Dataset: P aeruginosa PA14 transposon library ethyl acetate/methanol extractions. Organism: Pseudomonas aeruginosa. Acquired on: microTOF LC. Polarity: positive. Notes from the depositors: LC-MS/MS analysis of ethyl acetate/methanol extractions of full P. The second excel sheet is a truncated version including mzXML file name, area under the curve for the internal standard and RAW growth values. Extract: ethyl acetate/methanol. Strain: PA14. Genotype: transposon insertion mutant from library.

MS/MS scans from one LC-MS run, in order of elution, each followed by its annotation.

{"spectrum": 1, "precursor": 442.2656, "precursor_charge": "1+", "rt_seconds": 92, "mz": [70.068,86.097,100.077,130.056,133.059,134.070,144.955,147.073,159.089,161.097,184.105,185.163,186.169,202.117,203.096,212.949,213.086,214.081,230.112,231.118,244.128,245.112,300.071,329.188,416.991,423.236], "intensity": [12,20,4,4,6,4,5,12,4,4,4,28,6,6,5,4,19,5,100,7,16,5,6,4,6,6], "label": ["","C5H12N+","","","","","","","","C11H13O+","","","C8H20N5+","C8H16N3O3+","","","C9H13N2O4+","","","","","C10H17N2O5+","","C19H25N2O3+","",""]}
Call: Ion C20H36N5O6+, likely [M+H]+ of C20H35N5O6; structure open. Confidence 0.93.
Ranked candidates for C20H35N5O6 [M+H]+: CCC(C)C(N)C(=O)NC(C(=O)N1CCCC1C(=O)NC(CC(N)=O)C(=O)O)C(C)C (in silico): 0.08; CC(C)CC(N)C(=O)NC(C(=O)N1CCCC1C(=O)NC(CC(N)=O)C(=O)O)C(C)C (in silico): 0.04; not listed: 0.88

{"spectrum": 2, "precursor": 442.2648, "precursor_charge": "1+", "rt_seconds": 96, "mz": [70.064,86.092,114.093,133.061,147.080,167.074,169.140,173.129,174.125,184.105,185.100,185.162,197.122,213.088,214.091,221.073,227.036,230.112,231.116,232.116,243.926,244.131,257.131,260.145,268.121,296.285,325.187,329.188], "intensity": [6,10,3,6,8,3,3,3,3,4,4,13,4,29,5,3,4,100,18,3,4,14,4,3,3,3,3,4], "label": ["C4H8N+","","","C4H9N2O3+","C10H11O+","","","","","","","","","C9H13N2O4+","","","","","","","","C10H18N3O4+","","","","","","C19H25N2O3+"]}
Call: Ion C20H36N5O6+, likely [M+H]+ of C20H35N5O6; structure open. Confidence 0.93.
Ranked candidates for C20H35N5O6 [M+H]+: CCC(C)C(N)C(=O)NC(C(=O)N1CCCC1C(=O)NC(CC(N)=O)C(=O)O)C(C)C (in silico): 0.08; CC(C)CC(N)C(=O)NC(C(=O)N1CCCC1C(=O)NC(CC(N)=O)C(=O)O)C(C)C (in silico): 0.04; not listed: 0.88

{"spectrum": 3, "precursor": 442.2656, "precursor_charge": "1+", "rt_seconds": 102, "mz": [70.064,86.094,87.052,130.049,133.060,147.075,185.165,213.086,229.152,230.113,231.115,233.071,244.128,269.041,329.183], "intensity": [8,7,2,3,7,2,17,16,3,100,12,3,9,3,4], "label": ["C4H8N+","","","","C4H9N2O3+","","C10H21N2O+","C9H13N2O4+","","C9H16N3O4+","","","C10H18N3O4+","",""]}
Call: Ion C20H36N5O6+, likely [M+H]+ of C20H35N5O6; structure open. Confidence 0.94.
Ranked candidates for C20H35N5O6 [M+H]+: CCC(C)C(N)C(=O)NC(C(=O)N1CCCC1C(=O)NC(CC(N)=O)C(=O)O)C(C)C (in silico): 0.08; CC(C)CC(N)C(=O)NC(C(=O)N1CCCC1C(=O)NC(CC(N)=O)C(=O)O)C(C)C (in silico): 0.04; not listed: 0.88

{"spectrum": 4, "precursor": 211.0868, "precursor_charge": "1+", "rt_seconds": 104, "mz": [154.072,156.083,168.067,169.071,179.059,181.076,182.082,183.090,184.093,196.062,197.066,211.086], "intensity": [2,2,77,6,2,2,3,18,5,31,14,100], "label": ["","","","","","","","C12H11N2+","","","","C13H11N2O+ precursor"]}
Call: C13H10N2O, seen as [M+H]+; assigned to Pyocyanin, C[n+]1c2ccccc2nc2c([O-])cccc21. Confidence 0.90.
Ranked candidates for C13H10N2O [M+H]+: Pyocyanin, C[n+]1c2ccccc2nc2c([O-])cccc21: 0.90; not listed: 0.10

{"spectrum": 5, "precursor": 444.2452, "precursor_charge": "1+", "rt_seconds": 106, "mz": [70.062,86.095,130.050,133.061,147.077,148.078,169.133,173.129,174.135,201.128,227.104,228.104,230.114,233.066,244.129,245.133], "intensity": [5,9,4,2,23,4,2,21,2,4,11,3,11,4,100,15], "label": ["","C5H12N+","C5H8NO3+","","C5H11N2O3+","","","C8H17N2O2+","","C14H17O+","C10H15N2O4+","","C9H16N3O4+","","C10H18N3O4+",""]}
Call: Ion C19H34N5O7+, likely [M+H]+ of C19H33N5O7; structure open. Confidence 0.97.
Ranked candidates for C19H33N5O7 [M+H]+: CCC(C)C(NC(=O)C(N)CO)C(=O)N1CCCC1C(=O)NC(CCC(N)=O)C(=O)O (in silico): 0.13; CC(C)CC(NC(=O)C(N)CO)C(=O)N1CCCC1C(=O)NC(CCC(N)=O)C(=O)O (in silico): 0.06; not listed: 0.81

{"spectrum": 6, "precursor": 414.2345, "precursor_charge": "1+", "rt_seconds": 110, "mz": [70.064,86.098,130.048,143.117,147.076,171.147,172.154,213.122,214.126,226.116,227.103,228.104,229.161,244.130,245.133,283.147], "intensity": [7,3,7,6,36,3,3,12,4,3,11,2,2,100,8,2], "label": ["C4H8N+","","","C7H15N2O+","C5H11N2O3+","","","C10H17N2O3+","","","C10H15N2O4+","","","C10H18N3O4+","",""]}
Call: Ion C18H32N5O6+, likely [M+H]+ of C18H31N5O6; structure open. Confidence 0.96.
Ranked candidates for C18H31N5O6 [M+H]+: CCC(C)C(NC(=O)CN)C(=O)N1CCCC1C(=O)NC(CCC(N)=O)C(=O)O (in silico): 0.11; CC(C)CC(NC(=O)CN)C(=O)N1CCCC1C(=O)NC(CCC(N)=O)C(=O)O (in silico): 0.05; not listed: 0.84

{"spectrum": 7, "precursor": 652.3657, "precursor_charge": "1+", "rt_seconds": 124, "mz": [180.115,181.097,183.149,195.110,207.101,208.109,209.095,211.146,217.118,218.121,226.118,276.170,296.160,303.184,314.173,315.175,321.195,322.179,323.177,339.204,340.204,391.232,419.229,427.254,436.256,634.358,635.360,652.367], "intensity": [5,5,4,4,3,14,5,5,35,3,9,9,5,3,100,16,12,15,3,22,3,3,7,6,5,13,4,3], "label": ["","C9H13N2O2+","C10H19N2O+","","","C10H14N3O2+","C15H13O+","","","","C10H16N3O3+","","","","","","","","","","","","","","","C30H48N7O8+","","C30H50N7O9+ precursor"]}
Call: Ion C30H50N7O9+, likely [M+H]+ of C30H49N7O9; structure open. Confidence 0.90.
Ranked candidates for C30H49N7O9 [M+H]+: CC(C)CC(NC(=O)C1CCCN1C(=O)C(N)CCC(N)=O)C(=O)N1CCCC1C(=O)N1CCCC1C(=O)NC(C(=O)O)C(C)O (in silico): 0.13; not listed: 0.87

{"spectrum": 8, "precursor": 553.3323, "precursor_charge": "1+", "rt_seconds": 126, "mz": [110.071,116.069,147.076,162.078,167.081,183.149,184.157,188.035,195.079,196.060,197.122,211.143,212.107,213.122,217.120,226.115,227.106,229.156,230.119,231.098,244.130,245.129,292.206,310.109,317.135,327.175,343.200,553.336], "intensity": [3,3,11,3,4,17,3,3,3,3,3,29,27,4,3,4,5,6,4,5,100,23,4,3,3,4,3,7], "label": ["","","C5H11N2O3+","","C8H11N2O2+","C10H19N2O+","","","","","","C11H19N2O2+","C14H14NO+","","","","","","","","C10H18N3O4+","C14H17N2O2+","C21H26N+","","","C13H23N6O4+","","C26H45N6O7+ precursor"]}
Call: Ion C26H45N6O7+, likely [M+H]+ of C26H44N6O7; structure open. Confidence 0.95.
Ranked candidates for C26H44N6O7 [M+H]+: CC(C)CC(N)C(=O)N1CCCC1C(=O)NC(C(=O)N1CCCC1C(=O)NC(CCC(N)=O)C(=O)O)C(C)C: 0.30; CCC(C)C(N)C(=O)N1CCCC1C(=O)NC(C(=O)N1CCCC1C(=O)NC(CCC(N)=O)C(=O)O)C(C)C (in silico): 0.08; not listed: 0.62

{"spectrum": 9, "precursor": 560.2911, "precursor_charge": "1+", "rt_seconds": 127, "mz": [70.065,86.095,102.051,140.068,158.083,167.082,168.064,169.095,185.090,186.075,203.105,204.105,211.145,213.126,214.095,217.118,218.122,231.097,232.103,244.125,245.115,310.151,327.172,330.200,331.208], "intensity": [3,2,4,7,3,3,9,4,6,4,39,8,2,2,2,100,15,70,6,2,13,2,2,6,2], "label": ["","","","","","","C8H10NO3+","","","","","","","","","C9H17N2O4+","","C9H15N2O5+","","","","","","",""]}
Call: Ion C24H42N5O10+, likely [M+H]+ of C24H41N5O10; structure open. Likely class: Polypeptides. Confidence 0.97.
Ranked candidates for C24H41N5O10 [M+H]+: CCC(C)C(NC(=O)C(CCC(=O)O)NC(=O)C(N)C(C)O)C(=O)N1CCCC1C(=O)NC(C(=O)O)C(C)O (in silico): 0.12; CC(C)CC(NC(=O)C(CCC(=O)O)NC(=O)C(N)C(C)O)C(=O)N1CCCC1C(=O)NC(C(=O)O)C(C)O (in silico): 0.07; not listed: 0.81

{"spectrum": 10, "precursor": 514.2855, "precursor_charge": "1+", "rt_seconds": 132, "mz": [127.085,155.080,159.075,169.131,187.071,197.128,229.146,243.133,244.134,254.156,256.130,261.148,284.125,285.132,286.137,302.135,318.165,355.200,369.218,378.129,383.195,397.209,398.215,401.204,415.221,416.222,477.196,514.290], "intensity": [6,41,14,22,19,17,4,23,11,6,12,12,100,14,4,14,12,9,6,4,9,11,5,6,93,19,4,4], "label": ["","","","","C7H11N2O4+","C10H17N2O2+","","C11H19N2O4+","","C17H20NO+","","C16H21O3+","C12H18N3O5+","","","C12H20N3O6+","","","C22H29N2O3+","","","C18H29N4O6+","","","C18H31N4O7+","","","C23H40N5O8+ precursor"]}
Call: Ion C23H40N5O8+, likely [M+H]+ of C23H39N5O8; structure open. Confidence 0.95.

{"spectrum": 11, "precursor": 553.3319, "precursor_charge": "1+", "rt_seconds": 136, "mz": [86.096,98.054,110.071,147.073,169.130,183.148,197.126,209.090,211.142,212.104,227.107,229.154,230.117,231.117,239.134,244.128,245.115,267.131,277.024,302.339,309.143,310.207,325.187,326.183,343.188,344.190,439.733,440.244], "intensity": [9,3,3,5,9,24,5,5,22,21,8,24,10,4,4,100,38,3,5,3,6,5,8,4,6,4,3,7], "label": ["C5H12N+","","","","","C10H19N2O+","","","","C9H14N3O3+","C15H15O2+","C11H21N2O3+","C14H16NO2+","","","","","","","","","C11H28N5O5+","","C14H24N5O4+","","","",""]}
Call: Ion C26H45N6O7+, likely [M+H]+ of C26H44N6O7; structure open. Confidence 0.96.
Ranked candidates for C26H44N6O7 [M+H]+: CC(C)CC(N)C(=O)N1CCCC1C(=O)NC(C(=O)N1CCCC1C(=O)NC(CCC(N)=O)C(=O)O)C(C)C: 0.48; CCC(C)C(N)C(=O)N1CCCC1C(=O)NC(C(=O)N1CCCC1C(=O)NC(CCC(N)=O)C(=O)O)C(C)C (in silico): 0.06; not listed: 0.46

{"spectrum": 12, "precursor": 514.2860, "precursor_charge": "1+", "rt_seconds": 142, "mz": [70.062,72.080,159.073,183.149,187.070,197.125,229.155,230.158,231.156,241.121], "intensity": [3,3,8,3,12,3,100,12,2,4], "label": ["","","","","","","C11H21N2O3+","","",""]}
Call: Composition C23H40N5O8+; not identified further. Confidence 0.99.

{"spectrum": 13, "precursor": 439.2896, "precursor_charge": "1+", "rt_seconds": 142, "mz": [70.064,86.095,98.060,116.076,117.087,130.049,183.150,189.099,193.139,199.102,203.070,205.045,207.081,211.145,212.148,213.120,228.135,229.156,230.152,245.142,251.167,262.117,284.135,326.207,327.218,328.215,338.130,404.295], "intensity": [15,6,13,6,6,5,98,5,5,5,7,5,5,98,18,16,6,100,13,7,5,6,6,72,9,5,7,6], "label": ["C4H8N+","C5H12N+","C5H8NO+","","","C5H8NO3+","C10H19N2O+","C6H13N4O3+","","C4H15N4O5+","C12H11O3+","","C15H11O+","C11H19N2O2+","","C5H17N4O5+","C10H18N3O3+","C11H21N2O3+","","","C15H23O3+","","","","","","",""]}
Call: Ion C22H39N4O5+, likely [M+H]+ of C22H38N4O5; structure open. Confidence 0.94.
Ranked candidates for C22H38N4O5 [M+H]+: CC(C)CC(N)C(=O)N1CCCC1C(=O)N1CCCC1C(=O)NC(CC(C)C)C(=O)O: 0.09; CCC(C)C(N)C(=O)N1CCCC1C(=O)N1CCCC1C(=O)NC(CC(C)C)C(=O)O (in silico): 0.07; CCC(C)C(NC(=O)C1CCCN1C(=O)C1CCCN1C(=O)C(N)CC(C)C)C(=O)O (in silico): 0.04; CCC(C)C(N)C(=O)N1CCCC1C(=O)N1CCCC1C(=O)NC(C(=O)O)C(C)CC (in silico): 0.04; not listed: 0.76

{"spectrum": 14, "precursor": 417.2131, "precursor_charge": "1+", "rt_seconds": 144, "mz": [70.064,83.090,86.094,113.074,116.071,120.081,121.087,127.086,128.084,155.081,156.083,181.048,209.079,214.116,217.139,229.148,233.099,244.026,245.126,257.135,260.176,263.141,274.148,291.082,302.150,320.162,329.663,344.158], "intensity": [9,3,3,4,9,29,5,62,7,100,7,3,4,4,8,6,3,3,8,4,3,3,4,3,8,3,4,3], "label": ["C4H8N+","","","","C5H10NO2+","C8H10N+","C5H13O3+","C6H11N2O+","","C7H11N2O2+","","","","","","","","","","","","","","","C16H20N3O3+","","",""]}
Call: Ion C21H29N4O5+, likely [M+H]+ of C21H28N4O5; structure open. Confidence 0.95.
Ranked candidates for C21H28N4O5 [M+H]+: NCC(=O)N1CCCC1C(=O)NC(Cc1ccccc1)C(=O)N1CCCC1C(=O)O (in silico): 0.21; not listed: 0.79

{"spectrum": 15, "precursor": 425.2749, "precursor_charge": "1+", "rt_seconds": 144, "mz": [70.063,84.080,86.094,98.060,116.071,126.054,167.088,167.143,168.064,169.133,170.138,183.149,184.148,195.075,197.129,198.129,203.110,204.107,211.144,212.145,215.139,217.144,227.133,243.131,282.219,284.189,310.217,312.196], "intensity": [15,3,6,4,11,3,3,3,3,67,12,52,12,3,61,5,4,3,100,8,7,4,3,3,6,3,9,15], "label": ["","","","C5H8NO+","C5H10NO2+","","","","","C9H17N2O+","","C10H19N2O+","","","C10H17N2O2+","","","","C11H19N2O2+","","C10H19N2O3+","","","","","","","C20H26NO2+"]}
Call: Ion C21H37N4O5+, likely [M+H]+ of C21H36N4O5; structure open. Confidence 0.97.
Ranked candidates for C21H36N4O5 [M+H]+: CC(C)CC(N)C(=O)N1CCCC1C(=O)NC(C(=O)N1CCCC1C(=O)O)C(C)C (in silico): 0.14; CCC(C)C(N)C(=O)N1CCCC1C(=O)NC(C(=O)N1CCCC1C(=O)O)C(C)C (in silico): 0.04; not listed: 0.82

{"spectrum": 16, "precursor": 553.3334, "precursor_charge": "1+", "rt_seconds": 144, "mz": [70.065,86.095,167.083,183.149,184.109,195.075,211.144,212.103,213.101,229.155,230.155,239.141,244.132,264.132,267.135,307.173,308.165,309.145,310.150,325.188,326.182,327.183,343.203,423.227,440.250,441.256,553.338], "intensity": [3,3,9,12,8,9,13,27,2,100,7,4,5,3,5,5,8,18,4,24,11,2,9,3,18,4,9], "label": ["","","C8H11N2O2+","C10H19N2O+","C8H14N3O2+","","C11H19N2O2+","C9H14N3O3+","","C11H21N2O3+","C15H20NO+","","","","","","","C15H21N2O5+","","C15H25N4O4+","C14H24N5O4+","","","","","","C26H45N6O7+ precursor"]}
Call: Ion C26H45N6O7+, likely [M+H]+ of C26H44N6O7; structure open. Confidence 0.99.

{"spectrum": 17, "precursor": 245.1283, "precursor_charge": "1+", "rt_seconds": 145, "mz": [70.063,97.009,97.072,103.061,105.074,120.083,137.064,149.098,153.063,154.074,155.081,172.111,173.109,174.117,200.101,211.077,218.127], "intensity": [14,10,7,6,5,21,8,8,34,100,4,26,5,8,5,4,4], "label": ["C4H8N+","","","","","C8H10N+","","C10H13O+","","","C7H11N2O2+","C12H14N+","C11H13N2+","","","",""]}
Call: Ion C14H17N2O2+, likely [M+H]+ of C14H16N2O2; structure open. Confidence 0.92.
Ranked candidates: cyclo(L-Phe-D-Pro), O=C1NC(Cc2ccccc2)C(=O)N2CCCC12 as [M+H]+: 0.32; Prolylyphenylalanine, O=C(O)C(Cc1ccccc1)NC(=O)C1CCCN1 as [M+H-H2O]+: 0.08; not listed: 0.60

{"spectrum": 18, "precursor": 553.3353, "precursor_charge": "1+", "rt_seconds": 146, "mz": [70.064,167.081,183.149,184.107,195.074,211.144,212.103,213.103,229.156,230.158,239.139,267.135,307.177,308.163,309.146,325.188,326.176,343.199,423.224,440.250,441.251,553.335], "intensity": [2,5,9,8,7,13,35,3,100,10,4,7,3,6,15,20,7,9,4,13,3,9], "label": ["","C8H11N2O2+","C10H19N2O+","C8H14N3O2+","","C11H19N2O2+","C9H14N3O3+","","C11H21N2O3+","","C12H19N2O3+","","","C15H22N3O4+","C15H21N2O5+","C15H25N4O4+","","","","","","C26H45N6O7+ precursor"]}
Call: Ion C26H45N6O7+, likely [M+H]+ of C26H44N6O7; structure open. Confidence 1.00.

{"spectrum": 19, "precursor": 439.2901, "precursor_charge": "1+", "rt_seconds": 146, "mz": [70.064,86.094,98.060,116.067,126.059,144.097,183.149,184.149,194.115,195.116,211.143,212.145,213.126,229.154,230.159,296.143,308.119,324.222,326.208,327.209,342.139,354.163], "intensity": [9,6,3,6,3,3,51,5,3,4,66,5,4,100,5,2,2,2,88,15,3,2], "label": ["C4H8N+","","","","","","C10H19N2O+","","","C15H15+","C11H19N2O2+","","C15H17O+","C11H21N2O3+","","","","","","","",""]}
Call: Ion C22H39N4O5+, likely [M+H]+ of C22H38N4O5; structure open. Likely class: Polypeptides. Confidence 0.98.
Ranked candidates for C22H38N4O5 [M+H]+: CC(C)CC(N)C(=O)N1CCCC1C(=O)N1CCCC1C(=O)NC(CC(C)C)C(=O)O: 0.09; CCC(C)C(N)C(=O)N1CCCC1C(=O)N1CCCC1C(=O)NC(CC(C)C)C(=O)O (in silico): 0.07; CCC(C)C(NC(=O)C1CCCN1C(=O)C1CCCN1C(=O)C(N)CC(C)C)C(=O)O (in silico): 0.04; CCC(C)C(N)C(=O)N1CCCC1C(=O)N1CCCC1C(=O)NC(C(=O)O)C(C)CC (in silico): 0.04; not listed: 0.76

{"spectrum": 20, "precursor": 439.2917, "precursor_charge": "1+", "rt_seconds": 148, "mz": [70.064,86.095,98.058,116.071,126.056,183.149,184.151,195.112,211.144,229.155,230.159,231.160,326.209,327.210], "intensity": [9,8,7,2,3,36,4,5,20,100,15,3,81,12], "label": ["C4H8N+","C5H12N+","","","","C10H19N2O+","","C10H15N2O2+","C11H19N2O2+","C11H21N2O3+","","","",""]}
Call: Ion C22H39N4O5+, likely [M+H]+ of C22H38N4O5; structure open. Likely class: Polypeptides. Confidence 1.00.
Ranked candidates for C22H38N4O5 [M+H]+: CC(C)CC(N)C(=O)N1CCCC1C(=O)N1CCCC1C(=O)NC(CC(C)C)C(=O)O: 0.13; CCC(C)C(N)C(=O)N1CCCC1C(=O)N1CCCC1C(=O)NC(CC(C)C)C(=O)O (in silico): 0.06; CCC(C)C(N)C(=O)N1CCCC1C(=O)N1CCCC1C(=O)NC(C(=O)O)C(C)CC (in silico): 0.05; CCC(C)C(NC(=O)C1CCCN1C(=O)C1CCCN1C(=O)C(N)CC(C)C)C(=O)O (in silico): 0.04; not listed: 0.72

{"spectrum": 21, "precursor": 459.2594, "precursor_charge": "1+", "rt_seconds": 148, "mz": [70.062,72.080,98.060,157.096,167.120,169.132,170.138,195.115,197.127,213.129,251.133,263.141,264.143,265.152,342.192,348.187,360.193,361.196,362.197], "intensity": [12,3,10,2,3,40,5,4,21,3,2,100,17,3,2,3,66,18,4], "label": ["","","C5H8NO+","","","C9H17N2O+","","C15H15+","C10H17N2O2+","","","","","","","","C19H26N3O4+","",""]}
Call: Ion C24H35N4O5+, likely [M+H]+ of C24H34N4O5; structure open. Confidence 0.98.
Ranked candidates for C24H34N4O5 [M+H]+: CC(C)C(N)C(=O)N1CCCC1C(=O)N1CCCC1C(=O)NC(Cc1ccccc1)C(=O)O (in silico): 0.23; not listed: 0.77

{"spectrum": 22, "precursor": 439.2920, "precursor_charge": "1+", "rt_seconds": 150, "mz": [70.063,86.094,98.059,116.069,126.055,167.150,183.149,184.154,195.114,211.143,212.147,213.118,229.154,230.158,326.209,327.212], "intensity": [9,8,8,7,3,3,42,4,3,39,4,2,100,11,64,10], "label": ["","","C5H8NO+","C5H10NO2+","","","C10H19N2O+","","","C11H19N2O2+","","","C11H21N2O3+","","",""]}
Call: Ion C22H39N4O5+, likely [M+H]+ of C22H38N4O5; structure open. Confidence 0.98.
Ranked candidates for C22H38N4O5 [M+H]+: CC(C)CC(N)C(=O)N1CCCC1C(=O)N1CCCC1C(=O)NC(CC(C)C)C(=O)O: 0.09; CCC(C)C(N)C(=O)N1CCCC1C(=O)N1CCCC1C(=O)NC(CC(C)C)C(=O)O (in silico): 0.07; CCC(C)C(NC(=O)C1CCCN1C(=O)C1CCCN1C(=O)C(N)CC(C)C)C(=O)O (in silico): 0.04; CCC(C)C(N)C(=O)N1CCCC1C(=O)N1CCCC1C(=O)NC(C(=O)O)C(C)CC (in silico): 0.04; not listed: 0.76
